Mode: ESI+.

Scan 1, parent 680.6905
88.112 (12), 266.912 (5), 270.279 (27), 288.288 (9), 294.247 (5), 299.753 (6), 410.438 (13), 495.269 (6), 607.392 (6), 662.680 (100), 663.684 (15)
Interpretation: C44H90NO3+; most likely C44H89NO3 as [M+H]+. No structure assigned. Class: Sphingolipids. Retention 20.0 min. Energy setting: 30.
Fragment ions: 88.112: C5H14N+; 270.279: C17H36NO+; 288.288: C17H38NO2+; 662.680: C44H88NO2+ (H2O lost)

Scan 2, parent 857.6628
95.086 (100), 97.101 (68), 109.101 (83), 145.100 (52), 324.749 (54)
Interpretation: Ion formula probably C54H90NaO6+. Retention 20.0 min. Energy setting: 30.
Fragment ions: 95.086: C7H11+; 97.101: C7H13+; 109.101: C8H13+; 145.100: C11H13+

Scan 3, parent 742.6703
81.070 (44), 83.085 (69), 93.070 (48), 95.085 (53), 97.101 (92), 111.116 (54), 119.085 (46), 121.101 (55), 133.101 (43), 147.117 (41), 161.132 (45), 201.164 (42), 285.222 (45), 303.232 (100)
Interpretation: C48H88NO4+; most likely C48H84O4 as [M+NH4]+. No structure assigned. Retention 20.0 min. Energy setting: 30.
Fragment ions: 81.070: C6H9+; 83.085: C6H11+; 93.070: C7H9+; 95.085: C7H11+; 97.101: C7H13+; 111.116: C8H15+; 119.085: C9H11+; 121.101: C9H13+; 133.101: C10H13+; 147.117: C11H15+; 161.132: C12H17+; 201.164: C15H21+; 303.232: C20H31O2+

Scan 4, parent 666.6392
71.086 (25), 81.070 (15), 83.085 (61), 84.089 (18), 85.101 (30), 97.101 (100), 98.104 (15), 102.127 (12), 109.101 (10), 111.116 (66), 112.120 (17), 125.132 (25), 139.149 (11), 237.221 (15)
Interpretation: Composition C42H84NO4+; not identified further. Retention 20.0 min. Energy setting: 30.
Fragment ions: 71.086: C5H11+; 81.070: C6H9+; 83.085: C6H11+; 85.101: C6H13+; 97.101: C7H13+; 109.101: C8H13+; 111.116: C8H15+; 125.132: C9H17+; 139.149: C10H19+; 237.221: C16H29O+

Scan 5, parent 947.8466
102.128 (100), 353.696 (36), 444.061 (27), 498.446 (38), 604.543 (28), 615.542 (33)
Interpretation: Unknown. Retention 20.0 min. Energy setting: 30.

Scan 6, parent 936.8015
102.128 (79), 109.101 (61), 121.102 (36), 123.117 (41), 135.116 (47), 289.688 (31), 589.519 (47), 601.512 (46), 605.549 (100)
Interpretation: Composition C60H106NO6+; not identified further. Retention 20.0 min. Energy setting: 30.
Fragment ions: 109.101: C8H13+; 121.102: C9H13+; 123.117: C9H15+; 135.116: C10H15+; 589.519: C38H69O4+; 605.549: C39H73O4+

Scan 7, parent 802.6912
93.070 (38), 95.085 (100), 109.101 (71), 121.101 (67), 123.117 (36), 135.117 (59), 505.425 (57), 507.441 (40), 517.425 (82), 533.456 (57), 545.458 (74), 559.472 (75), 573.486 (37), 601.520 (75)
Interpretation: triacylglycerol; TG 47:4; C50H88O6; [M+NH4]+. Retention 20.0 min. Energy setting: 30.
Fragment ions: 93.070: C7H9+; 95.085: C7H11+; 109.101: C8H13+; 121.101: C9H13+; 123.117: C9H15+; 135.117: C10H15+; 505.425: C32H57O4+; 507.441: C32H59O4+; 517.425: C33H57O4+; 533.456: C34H61O4+; 559.472: C36H63O4+; 573.486: C37H65O4+

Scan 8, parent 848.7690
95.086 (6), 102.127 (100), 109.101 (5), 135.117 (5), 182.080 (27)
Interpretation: Composition C53H102NO6+; not identified further. Class: Glycerolipids. Retention 20.0 min. Energy setting: 30.
Fragment ions: 95.086: C7H11+; 109.101: C8H13+; 135.117: C10H15+; 182.080: C9H12NO3+

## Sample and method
Organism: Caenorhabditis elegans
Instrument: Thermo Orbitrap ID-X Tribrid
This injection: genotype: wild type; time: day 1 adult; method: positive mode lipidomics, C18; medium: NGM plates with OP50, 51 mM NaCl; material: whole worms (day 1 adults); chromatography: Reversed phase; Thermo Accucore Vanquish C18+ UHPLC (100 x 2.1mm, 1.5um)
Title: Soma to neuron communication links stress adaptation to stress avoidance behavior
